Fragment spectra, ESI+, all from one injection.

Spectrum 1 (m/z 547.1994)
185.0437|27; 223.0939|872 [C10H16NaO4+]; 224.0972|117; 383.1298|18; 385.1467|1000 [C16H26NaO9+]; 386.1502|214; 387.1519|28; 547.1994|310 [C22H36NaO14+ (precursor)]
-> C22H36NaO14+; most likely C22H36O14 as [M+Na]+. No structure assigned. Elutes at 3.4 min.

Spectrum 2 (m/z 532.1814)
351.0861|164 [C20H15O6+]; 363.0849|60; 364.1173|81 [C21H18NO5+]; 381.0972|162 [C21H17O7+]; 382.1267|109; 394.1295|113 [C22H20NO6+]; 405.0984|85 [C23H17O7+]; 412.1384|496 [C22H22NO7+]; 413.1420|123; 436.1383|155 [C24H22NO7+ loss of C2H8O4]; 442.1500|174 [C23H24NO8+ loss of C3H6O3]; 443.1529|66; 447.1066|101 [C25H19O8+ loss of CH11NO3]; 465.1180|189 [C25H21O9+ loss of CH9NO2]; 466.1294|62; 478.1488|146 [C26H24NO8+ loss of 3 H2O]; 483.1291|124 [C25H23O10+ loss of CH7NO]; 496.1612|568 [C26H26NO9+ loss of 2 H2O]; 497.1642|178; 514.1711|1000 [C26H28NO10+ loss of H2O]; 515.1726|357; 532.1814|583 [C26H30NO11+ (precursor)]
-> C26H30NO11+; most likely C26H29NO11 as [M+H]+. No structure assigned. Elutes at 3.7 min.

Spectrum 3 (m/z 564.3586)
87.0461|29; 89.0604|467 [C4H9O2+]; 90.0644|35; 131.0697|34 [C6H11O3+]; 133.0862|1000 [C6H13O3+]; 134.0902|82; 140.0694|33; 169.1320|24; 175.0947|40; 177.0553|152; 177.1119|407 [C8H17O4+]; 178.1163|46; 221.1386|108 [C10H21O5+]; 279.0867|33; 309.1945|40; 321.0984|23; 327.1997|30; 339.1076|32; 353.2108|25; 547.3349|192 [C24H51O13+ loss of NH3]; 548.3383|83; 564.3611|64 [C24H54NO13+ (precursor)]
-> C24H50O13, [M+NH4]+: dodecaethylene glycol or an isomer (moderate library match). O(CCOCCOCCOCCOCCO)CCOCCOCCOCCOCCOCCOCCO. Class: Organic oxygen compounds / Organooxygen compounds. Elutes at 3.8 min.

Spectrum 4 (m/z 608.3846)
87.0429|46; 89.0600|540 [C4H9O2+]; 107.0701|61; 131.0697|53; 133.0862|1000 [C6H13O3+]; 134.0887|93; 159.0782|30; 175.0908|89; 177.1120|495 [C8H17O4+]; 178.1114|52; 219.1044|34; 221.1393|95 [C10H21O5+]; 265.1664|66 [C12H25O6+]; 353.2104|34; 547.3375|42; 591.3588|221; 592.3527|105; 605.2297|109; 606.2390|93; 608.3800|89 [C26H58NO14+ (precursor)]
-> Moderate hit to HO-PEG13-OH, OCCOCCOCCOCCOCCOCCOCCOCCOCCOCCOCCOCCOCCO; C26H54O14 as [M+NH4]+. The formula is firmer than the structure. Elutes at 3.9 min.

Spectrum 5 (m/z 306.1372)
76.0222|18; 83.0500|18; 86.9898|17; 93.0708|12; 97.0281|16; 97.0623|13; 99.0811|53 [C6H11O+]; 105.0008|28; 107.0853|15; 121.1011|16; 122.0268|70 [C3H8NO2S+]; 128.0121|18; 139.1113|146 [C9H15O+]; 140.1164|25; 143.1072|111 [C8H15O2+]; 157.0683|1000 [C8H13OS+]; 158.0721|93; 159.0679|28; 167.1066|174 [C10H15O2+]; 185.1174|133 [C10H17O3+]; 186.1224|13; 217.0880|45
-> The ion is C13H24NO5S+. Class: Carboxylic acids and derivatives. Elutes at 3.9 min.

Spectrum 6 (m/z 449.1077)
85.0292|103 [C4H5O2+]; 120.0807|64; 154.9332|56; 158.9967|75; 169.1322|84; 177.0071|80; 181.0666|64; 189.0063|59; 201.0055|93; 219.0158|162; 227.0938|60; 237.0266|157; 269.1029|57 [C13H17O6+]; 272.2580|141; 287.0518|107; 290.2641|148; 303.0492|1000 [C15H11O7+]; 304.0529|223; 316.9851|68; 334.9957|65; 371.1382|120; 389.1449|57
-> The ion is C21H21O11+. Class: Flavonoids. Elutes at 4.1 min.

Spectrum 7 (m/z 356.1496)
137.0596|20; 147.0445|108 [C9H7O2+]; 149.0597|21; 161.0584|17; 163.0394|19; 177.0542|63 [C10H9O3+]; 179.0338|107 [C9H7O4+]; 205.0493|1000 [C11H9O4+]; 206.0529|125; 207.0575|28; 210.1117|36; 218.0817|120 [C12H12NO3+]; 223.0608|51 [C11H11O5+]; 236.0914|320 [C12H14NO4+]; 237.0931|51; 283.0953|24; 299.0869|34; 313.1045|17; 320.1267|25; 325.1066|101 [C19H17O5+ loss of CH5N]; 338.1338|24; 356.1491|375 [C20H22NO5+ (precursor)]
-> C20H22NO5+; most likely C20H21NO5 as [M+H]+. No structure assigned. Class: Flavonoids. Elutes at 4.2 min.
Candidates for C20H21NO5 [M+H]+, with the chance of each: CN1CCCC1c1c(O)cc2c(c1O)C(=O)CC(c1ccc(O)cc1)O2 (in silico), p=12% | not listed, p=88%

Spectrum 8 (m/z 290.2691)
83.0859|23; 88.0779|53; 102.0914|39 [C5H12NO+]; 106.0867|83 [C4H12NO2+]; 118.0864|110 [C5H12NO2+]; 228.2354|53; 254.2468|80 [C16H32NO+ loss of 2 H2O]; 272.2581|760 [C16H34NO2+ loss of H2O]; 273.2633|149; 288.2506|22; 290.2700|1000 [C16H36NO3+ (precursor)]
-> C16H36NO3+; most likely C16H35NO3 as [M+H]+. No structure assigned. Class: Organonitrogen compounds. Elutes at 4.3 min.
Candidates for C16H35NO3 [M+H]+, with the chance of each: 1-[bis(2-hydroxyethyl)amino]dodecan-2-ol, CCCCCCCCCCC(O)CN(CCO)CCO, p=14% | not listed, p=86%

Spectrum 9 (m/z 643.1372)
127.0402|49 [C6H7O3+]; 133.0802|40 [C5H13N2S+]; 318.2952|54; 333.0613|1000; 334.0648|136; 335.0562|39; 337.1052|191
-> The ion is C24H28N8NaO8S2+. Elutes at 4.4 min.

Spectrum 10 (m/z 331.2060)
97.0131|63; 105.0350|226; 149.0593|1000 [C9H9O2+]; 149.1379|61; 150.0650|67; 210.1849|380 [C13H24NO+]; 211.1899|47; 225.1331|76; 240.1781|54 [C14H26NS+ loss of C2H5NO3]; 251.1456|81 [C15H23OS+ loss of CH8N2O2]; 268.1727|293 [C15H26NOS+ loss of CH5NO2]; 286.1830|102 [C15H28NO2S+ loss of CH3NO]; 314.1771|74 [C16H28NO3S+ loss of NH3]; 331.2050|44 [C16H31N2O3S+ (precursor)]
-> The ion is C16H31N2O3S+. Elutes at 4.5 min.

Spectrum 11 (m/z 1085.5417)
85.0289|73 [C4H5O2+]; 111.0445|81 [C6H7O2+]; 127.0394|85 [C6H7O3+]; 129.0549|443 [C6H9O3+]; 145.0498|250 [C6H9O4+]; 147.0658|1000 [C6H11O4+]; 148.0691|82; 163.0607|255 [C6H11O5+]; 177.0545|258; 239.0918|160 [C12H15O5+]; 255.0859|102 [C12H15O6+]; 257.1012|116 [C12H17O6+]; 271.2432|232 [C20H31+]; 273.0959|236 [C12H17O7+]; 275.1122|174 [C12H19O7+]; 293.1233|538 [C12H21O8+]; 305.1041|124; 309.1182|565 [C12H21O9+]; 310.1206|67; 325.1121|86 [C12H21O10+]; 417.3015|70 [C26H41O4+]; 468.2077|88
-> Level 3: C50H84O25 | [M+H]+ | Capsianoside ii or isomer | C=CC(C)(CCC=C(C)CCC=C(C)CCC=C(C)COC1OC(C)C(O)C(OC2OC(COC3OC(C)C(O)C(O)C3O)C(O)C(O)C2O)C1O)OC1OC(CO)C(O)C(O)C1OC1OC(CO)C(O)C(O)C1O. Belongs to Lipids and lipid-like molecules / Prenol lipids. Elutes at 5.1 min.

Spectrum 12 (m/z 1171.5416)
105.0189|218 [C3H5O4+]; 111.0444|155 [C6H7O2+]; 127.0396|304 [C6H7O3+]; 129.0551|324 [C6H9O3+]; 145.0497|400 [C6H9O4+]; 147.0653|514 [C6H11O4+]; 189.0400|159 [C7H9O6+]; 213.0392|233 [C9H9O6+]; 231.0506|552 [C9H11O7+]; 237.0758|276 [C12H13O5+]; 239.0915|183 [C12H15O5+]; 249.0607|1000 [C9H13O8+]; 255.0866|309 [C12H15O6+]; 271.2419|272 [C20H31+]; 273.0959|160 [C12H17O7+]; 293.1241|521 [C12H21O8+]; 309.1176|206 [C12H21O9+]; 315.1074|230 [C14H19O8+]; 341.0863|279 [C15H17O9+]; 359.0970|517 [C15H19O10+]; 377.1087|317 [C15H21O11+]; 395.1192|663 [C15H23O12+]
-> The ion is C53H87O28+. Class: Prenol lipids. Elutes at 5.2 min.

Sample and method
Source given for the study: food metagenome
Acquired on: maXis
Preparation in this study: Standard ethanol extraction; C18 reversed-phase UHPLC; Bruker maXis Impact Q-TOF, positive polarity LC-MS/MS.
Study design: Untargeted metabolomics survey of many fruits, vegetables and herbs as part of the Global FoodOmics project. Each food item is extracted with ethanol and profiled by LC-MS/MS, with solvent blanks between samples.
Material: small red bell pepper with peel
Method: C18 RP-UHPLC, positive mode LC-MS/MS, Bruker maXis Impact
Extract: ethanol
Data set: GFOP - Food - Plate2 fruit vegetable
